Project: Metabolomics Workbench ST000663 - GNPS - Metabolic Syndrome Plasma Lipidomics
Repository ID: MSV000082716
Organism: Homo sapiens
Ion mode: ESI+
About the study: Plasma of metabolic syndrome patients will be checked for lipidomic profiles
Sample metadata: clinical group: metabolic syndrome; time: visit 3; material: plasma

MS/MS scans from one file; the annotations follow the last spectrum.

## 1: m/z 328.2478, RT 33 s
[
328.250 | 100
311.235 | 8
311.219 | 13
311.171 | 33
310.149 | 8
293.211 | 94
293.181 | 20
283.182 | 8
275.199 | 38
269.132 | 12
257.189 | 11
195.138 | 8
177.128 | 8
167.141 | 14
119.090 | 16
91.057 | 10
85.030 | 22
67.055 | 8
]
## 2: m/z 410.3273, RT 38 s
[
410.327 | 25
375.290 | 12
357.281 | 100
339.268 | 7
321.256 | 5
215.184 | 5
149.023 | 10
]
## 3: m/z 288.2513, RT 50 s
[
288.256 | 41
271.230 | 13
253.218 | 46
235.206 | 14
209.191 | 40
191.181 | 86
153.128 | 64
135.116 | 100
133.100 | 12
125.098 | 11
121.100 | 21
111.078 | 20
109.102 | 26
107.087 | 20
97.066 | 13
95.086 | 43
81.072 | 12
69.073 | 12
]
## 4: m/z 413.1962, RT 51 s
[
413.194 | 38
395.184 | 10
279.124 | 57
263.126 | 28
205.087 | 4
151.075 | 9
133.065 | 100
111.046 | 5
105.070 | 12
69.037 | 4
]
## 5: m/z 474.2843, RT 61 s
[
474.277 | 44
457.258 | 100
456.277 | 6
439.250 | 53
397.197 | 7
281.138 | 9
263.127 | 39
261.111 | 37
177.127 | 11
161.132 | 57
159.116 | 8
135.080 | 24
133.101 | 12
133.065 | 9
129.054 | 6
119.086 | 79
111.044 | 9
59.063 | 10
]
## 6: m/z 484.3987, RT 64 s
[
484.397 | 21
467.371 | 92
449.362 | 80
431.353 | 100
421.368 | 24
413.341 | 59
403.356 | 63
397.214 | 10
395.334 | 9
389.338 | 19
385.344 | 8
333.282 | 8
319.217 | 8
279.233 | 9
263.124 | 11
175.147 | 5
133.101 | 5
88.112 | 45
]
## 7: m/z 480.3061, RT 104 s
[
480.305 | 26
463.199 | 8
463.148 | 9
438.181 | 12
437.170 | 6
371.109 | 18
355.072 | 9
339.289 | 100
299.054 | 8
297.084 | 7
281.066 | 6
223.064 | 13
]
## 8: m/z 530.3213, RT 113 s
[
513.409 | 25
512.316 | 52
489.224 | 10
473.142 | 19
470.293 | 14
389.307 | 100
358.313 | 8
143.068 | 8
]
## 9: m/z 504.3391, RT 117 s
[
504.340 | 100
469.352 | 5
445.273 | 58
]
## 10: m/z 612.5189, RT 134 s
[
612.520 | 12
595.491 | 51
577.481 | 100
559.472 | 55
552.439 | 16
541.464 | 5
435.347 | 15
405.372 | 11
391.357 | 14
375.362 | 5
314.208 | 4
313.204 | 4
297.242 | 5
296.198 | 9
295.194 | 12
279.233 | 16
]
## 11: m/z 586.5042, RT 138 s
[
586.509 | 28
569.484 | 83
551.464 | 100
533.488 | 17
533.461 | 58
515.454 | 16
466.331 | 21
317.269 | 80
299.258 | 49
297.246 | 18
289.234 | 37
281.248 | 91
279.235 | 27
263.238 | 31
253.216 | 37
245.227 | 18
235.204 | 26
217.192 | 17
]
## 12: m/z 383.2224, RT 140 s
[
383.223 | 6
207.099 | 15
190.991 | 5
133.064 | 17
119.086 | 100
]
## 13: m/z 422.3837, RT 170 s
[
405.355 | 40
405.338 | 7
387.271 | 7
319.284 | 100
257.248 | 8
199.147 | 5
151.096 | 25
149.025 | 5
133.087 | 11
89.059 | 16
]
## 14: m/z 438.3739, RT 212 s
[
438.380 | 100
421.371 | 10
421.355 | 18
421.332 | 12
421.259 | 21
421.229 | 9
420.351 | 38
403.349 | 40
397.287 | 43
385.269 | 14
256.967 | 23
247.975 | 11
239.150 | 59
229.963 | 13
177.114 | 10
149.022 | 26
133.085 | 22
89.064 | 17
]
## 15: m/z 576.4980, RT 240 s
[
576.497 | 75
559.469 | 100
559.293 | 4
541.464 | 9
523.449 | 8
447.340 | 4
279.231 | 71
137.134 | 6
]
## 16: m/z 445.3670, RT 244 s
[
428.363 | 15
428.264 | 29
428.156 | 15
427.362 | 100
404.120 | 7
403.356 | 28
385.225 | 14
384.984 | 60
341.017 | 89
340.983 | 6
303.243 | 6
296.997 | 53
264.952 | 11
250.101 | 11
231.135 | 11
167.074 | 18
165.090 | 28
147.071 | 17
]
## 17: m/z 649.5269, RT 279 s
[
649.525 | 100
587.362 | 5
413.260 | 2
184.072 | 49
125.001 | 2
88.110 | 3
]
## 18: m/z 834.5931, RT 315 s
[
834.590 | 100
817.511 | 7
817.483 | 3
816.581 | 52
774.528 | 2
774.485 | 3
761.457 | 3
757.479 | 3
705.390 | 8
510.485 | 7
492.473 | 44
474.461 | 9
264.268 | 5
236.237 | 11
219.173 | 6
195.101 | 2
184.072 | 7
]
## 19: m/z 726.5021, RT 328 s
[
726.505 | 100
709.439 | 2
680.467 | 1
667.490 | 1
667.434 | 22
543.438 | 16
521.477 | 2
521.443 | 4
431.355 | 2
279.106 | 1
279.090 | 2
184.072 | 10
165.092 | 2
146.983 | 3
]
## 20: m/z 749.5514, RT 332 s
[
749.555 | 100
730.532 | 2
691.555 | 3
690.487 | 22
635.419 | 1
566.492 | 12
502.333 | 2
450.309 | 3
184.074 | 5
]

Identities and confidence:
1 (328.2478): Ion formula C18H34NO4+; adduct and structure open. (p = 0.93).
Assigned peaks: 67.055 C5H7+; 177.128 C12H17O+; 195.138 C12H19O2+; 257.189 C18H25O+ (loss of H9NO3); 275.199 C18H27O2+ (loss of 2 H2O + NH3); 293.211 C18H29O3+ (loss of H2O + NH3); 328.250 C18H34NO4+ (precursor)
2 (410.3273): ChenoDeoxyCholic acid, CC(CCC(=O)O)C1CCC2C3C(O)CC4CC(O)CCC4(C)C3CCC12C or a close isomer (C24H40O4, [M+NH4]+). (p = 0.94).
Assigned peaks: 149.023 C8H5O3+; 321.256 C24H33+ (loss of H11NO4); 339.268 C24H35O+ (loss of H9NO3); 357.281 C24H37O2+ (loss of 2 H2O + NH3); 375.290 C24H39O3+ (loss of H2O + NH3); 410.327 C24H44NO4+ (precursor)
Structure candidates for C24H40O4 [M+NH4]+, most likely first: 30% Deoxycholic acid, CC(CCC(=O)O)C1CCC2C3CCC4CC(O)CCC4(C)C3CC(O)C12C; 11% ChenoDeoxyCholic acid, CC(CCC(=O)O)C1CCC2C3C(O)CC4CC(O)CCC4(C)C3CCC12C; 9% Hyodeoxycholic acid, CC(CCC(=O)O)C1CCC2C3CC(O)C4CC(O)CCC4(C)C3CCC12C; 5% 11beta,12beta-Dihydroxy-5beta-cholan-24-oic Acid, CC(CCC(=O)O)C1CCC2C3CCC4CCCCC4(C)C3C(O)C(O)C12C; 5% CC(CCC(=O)O)C1CCC2C3CCC4CC(O)CCC4(C)C3C(O)CC12C; 40% none of these
3 (288.2513): Ion formula C16H34NO3+; adduct and structure open. (p = 0.95).
Assigned peaks: 95.086 C7H11+; 109.102 C8H13+; 121.100 C9H13+; 133.100 C10H13+; 135.116 C10H15+; 153.128 C10H17O+; 191.181 C14H23+ (loss of C2H11NO3); 209.191 C14H25O+ (loss of C2H9NO2); 235.206 C16H27O+ (loss of 2 H2O + NH3); 253.218 C16H29O2+ (loss of H2O + NH3); 288.256 C16H34NO3+ (precursor)
4 (413.1962): Ion formula C24H29O6+; adduct and structure open. (p = 0.92).
Assigned peaks: 105.070 C8H9+; 133.065 C9H9O+; 151.075 C9H11O2+; 205.087 C12H13O3+; 263.126 C15H19O4+; 279.124 C15H19O5+; 395.184 C24H27O5+ (loss of H2O); 413.194 C24H29O6+ (precursor)
5 (474.2843): Ion formula probably C27H40NO6+. Another ion of the same compound would help confirm this.
Assigned peaks: 111.044 C6H7O2+; 119.086 C9H11+; 129.054 C6H9O3+; 133.065 C9H9O+; 133.101 C10H13+; 135.080 C9H11O+; 159.116 C12H15+; 161.132 C12H17+; 177.127 C12H17O+; 261.111 C15H17O4+; 263.127 C15H19O4+; 281.138 C15H21O5+; 439.250 C27H35O5+ (loss of H2O + NH3); 456.277 C27H38NO5+ (loss of H2O); 457.258 C27H37O6+ (loss of NH3)
6 (484.3987): Ion formula probably C28H54NO5+.
Assigned peaks: 133.101 C10H13+; 175.147 C13H19+; 279.233 C18H31O2+; 385.344 C27H45O+ (loss of CH9NO4); 395.334 C28H43O+ (loss of H11NO4); 403.356 C27H47O2+ (loss of CH7NO3); 413.341 C28H45O2+ (loss of H9NO3); 421.368 C27H49O3+ (loss of CH5NO2); 431.353 C28H47O3+ (loss of 2 H2O + NH3); 449.362 C28H49O4+ (loss of H2O + NH3); 467.371 C28H51O5+ (loss of NH3); 484.397 C28H54NO5+ (precursor)
7 (480.3061): Level 3: LPE 18:1 | C23H46NO7P | [M+H]+.
Assigned peaks: 339.289 C21H39O3+; 480.305 C23H47NO7P+ (precursor)
8 (530.3213): [M+H]+ of LPE 22:4, C27H48NO7P (rule-based lipid annotation).
Assigned peaks: 358.313 C24H40NO+; 389.307 C25H41O3+; 512.316 C27H47NO6P+ (loss of H2O)
9 (504.3391): C24H52NNaO6P+; most likely C24H52NO6P as [M+Na]+. No structure assigned. Class: Glycerophospholipids. (p = 0.91).
Assigned peaks: 445.273 C21H43NaO6P+ (loss of C3H9N); 504.340 C24H52NNaO6P+ (precursor)
10 (612.5189): C36H70NO6+; most likely C36H66O6 as [M+NH4]+. No structure assigned.
Assigned peaks: 279.233 C18H31O2+; 297.242 C18H33O3+; 375.362 C26H47O+; 391.357 C26H47O2+; 405.372 C27H49O2+; 541.464 C36H61O3+ (loss of H9NO3); 552.439 C33H60O6+•; 559.472 C36H63O4+ (loss of 2 H2O + NH3); 577.481 C36H65O5+ (loss of H2O + NH3); 595.491 C36H67O6+ (loss of NH3); 612.520 C36H70NO6+ (precursor)
11 (586.5042): Ion formula C34H68NO6+; adduct and structure open. (p = 0.96).
Assigned peaks: 235.204 C16H27O+; 245.227 C18H29+; 253.216 C16H29O2+; 263.238 C18H31O+; 281.248 C18H33O2+; 297.246 C21H31N+•; 299.258 C18H35O3+; 317.269 C18H37O4+; 551.464 C34H63O5+ (loss of H2O + NH3); 586.509 C34H68NO6+ (precursor)
12 (383.2224): Ion formula C24H31O4+; adduct and structure open.
Assigned peaks: 119.086 C9H11+; 133.064 C9H9O+; 383.223 C24H31O4+ (precursor)
13 (422.3837): C23H52NO5+; most likely C23H48O5 as [M+NH4]+. No structure assigned. (p = 0.96).
Assigned peaks: 151.096 C6H15O4+; 319.284 C18H39O4+; 405.355 C23H49O5+ (loss of NH3)
14 (438.3739): No confident match or formula.
15 (576.4980): C36H66NO4+; most likely C36H62O4 as [M+NH4]+. No structure assigned.
Assigned peaks: 279.231 C18H31O2+; 523.449 C36H59O2+ (loss of 2 H2O + NH3); 541.464 C36H61O3+ (loss of H2O + NH3); 559.469 C36H63O4+ (loss of NH3); 576.497 C36H66NO4+ (precursor)
16 (445.3670): Not annotated.
17 (649.5269): sphingomyelin; SM 30:0;O2; C35H73N2O6P; [M+H]+.
Assigned peaks: 184.072 C5H15NO4P+; 649.525 C35H74N2O6P+ (precursor)
18 (834.5931): C44H84NO13+; most likely C44H83NO13 as [M+H]+. No structure assigned.
Assigned peaks: 184.072 C9H12O4+•; 195.101 C11H15O3+; 219.173 C15H23O+; 236.237 C16H30N+; 264.268 C18H34N+; 510.485 C32H64NO3+; 816.581 C44H82NO12+ (loss of H2O); 834.590 C44H84NO13+ (precursor)
19 (726.5021): Lipid PC 30:1 (C38H74NO8P, [M+Na]+); chains and positions are not fixed. (p = 0.93).
Assigned peaks: 146.983 C2H5NaO4P+; 431.355 C28H47O3+; 667.434 C35H65NaO8P+ (loss of C3H9N); 680.467 C36H68NNaO7P+ (loss of C2H6O); 726.505 C38H74NNaO8P+ (precursor)
20 (749.5514): C41H79N2NaO6P+; most likely C41H79N2O6P as [M+Na]+. No structure assigned. Class: Sphingolipids. (p = 0.97).
Assigned peaks: 450.309 C24H46NNaO3P+; 502.333 C26H49NO6P+; 635.419 C33H61N2NaO6P+; 690.487 C38H70NNaO6P+ (loss of C3H9N); 749.555 C41H79N2NaO6P+ (precursor)
